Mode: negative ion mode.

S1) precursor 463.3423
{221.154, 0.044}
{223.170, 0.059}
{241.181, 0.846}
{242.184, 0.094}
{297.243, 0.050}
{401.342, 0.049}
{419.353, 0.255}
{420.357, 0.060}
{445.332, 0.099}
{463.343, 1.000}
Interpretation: C28H47O5-; most likely C28H48O5 as [M-H]-. No structure assigned. (p = 0.96).
Peaks:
  463.343 precursor
  445.332 C28H45O4- (H2O lost)
  419.353 C27H47O3- (CO2 lost)
  401.342 C27H45O2- (CH2O3 lost)
  297.243 C18H33O3- (C10H14O2 lost)
  241.181 C14H25O3-
  223.170 C14H23O2-
  221.154 C14H21O2-

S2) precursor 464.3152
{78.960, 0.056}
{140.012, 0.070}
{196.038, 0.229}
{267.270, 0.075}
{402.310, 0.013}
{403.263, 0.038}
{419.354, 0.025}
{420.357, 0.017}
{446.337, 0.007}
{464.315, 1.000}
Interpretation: The ion is C23H47NO6P-. Likely class: Glycerophospholipids. (p = 1.00).
Peaks:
  464.315 precursor
  403.263 C21H40O5P- (C2H7NO lost)
  267.270 C18H35O- (C5H12NO5P lost)
  196.038 C5H11NO5P-
  140.012 C2H7NO4P-
  78.960 O3P-

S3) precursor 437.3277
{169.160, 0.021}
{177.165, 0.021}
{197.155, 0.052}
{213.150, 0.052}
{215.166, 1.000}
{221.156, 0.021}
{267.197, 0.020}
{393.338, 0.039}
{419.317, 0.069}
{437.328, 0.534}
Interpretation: C26H45O5-; most likely C26H46O5 as [M-H]-. No structure assigned. (p = 0.96).
Peaks:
  437.328 precursor
  419.317 C26H43O4- (H2O lost)
  215.166 C12H23O3-
  213.150 C12H21O3-
  197.155 C12H21O2-

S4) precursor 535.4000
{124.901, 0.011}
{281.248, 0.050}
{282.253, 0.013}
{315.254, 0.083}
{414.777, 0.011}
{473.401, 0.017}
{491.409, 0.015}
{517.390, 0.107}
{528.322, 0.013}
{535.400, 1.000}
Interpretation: C32H55O6-; most likely C32H56O6 as [M-H]-. No structure assigned. (p = 0.96).
Peaks:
  535.400 precursor
  517.390 C32H53O5- (H2O lost)
  491.409 C31H55O4- (CO2 lost)
  473.401 C31H53O3- (CH2O3 lost)
  315.254 C18H35O4-
  281.248 C18H33O2-

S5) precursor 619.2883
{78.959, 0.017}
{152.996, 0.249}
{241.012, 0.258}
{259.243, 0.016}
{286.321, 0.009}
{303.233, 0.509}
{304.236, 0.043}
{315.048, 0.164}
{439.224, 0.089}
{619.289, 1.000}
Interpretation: Fragments are those of a lysophosphatidylinositol. Mass fits LPI 20:4, C29H49O12P, as [M-H]-.
Peaks:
  619.289 precursor
  439.224 C23H36O6P- (C6H12O6 lost)
  315.048 C9H16O10P-
  303.233 C20H31O2-
  241.012 C6H10O8P-
  152.996 C3H6O5P-

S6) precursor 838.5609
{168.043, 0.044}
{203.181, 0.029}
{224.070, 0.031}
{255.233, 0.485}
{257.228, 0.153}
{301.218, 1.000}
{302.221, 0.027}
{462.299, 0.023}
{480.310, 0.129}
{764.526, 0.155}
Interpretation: Fragments are those of a phosphatidylcholine. Mass fits PC 16:0_20:5, C44H78NO8P, as [M+CH3COO]-.
Peaks:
  764.526 C43H75NO8P- (C3H6O2 lost)
  480.310 C23H47NO7P-
  301.218 C20H29O2-
  257.228 C19H29-
  255.233 C16H31O2-
  168.043 C4H11NO4P-

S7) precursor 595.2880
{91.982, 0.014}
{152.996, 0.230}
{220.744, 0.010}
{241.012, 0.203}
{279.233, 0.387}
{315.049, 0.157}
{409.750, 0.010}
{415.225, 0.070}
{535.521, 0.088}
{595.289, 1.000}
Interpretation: [M-H]- of LPI 18:2, C27H49O12P (rule-based lipid annotation).
Peaks:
  595.289 precursor
  415.225 C21H36O6P- (C6H12O6 lost)
  315.049 C9H16O10P-
  279.233 C18H31O2-
  241.012 C6H10O8P-
  152.996 C3H6O5P-

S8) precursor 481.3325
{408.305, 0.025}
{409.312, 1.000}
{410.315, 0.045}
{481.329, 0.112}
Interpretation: The ion is C31H45O4-. (p = 0.97).
Peaks:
  481.329 precursor
  409.312 C28H41O2- (C3H4O2 lost)
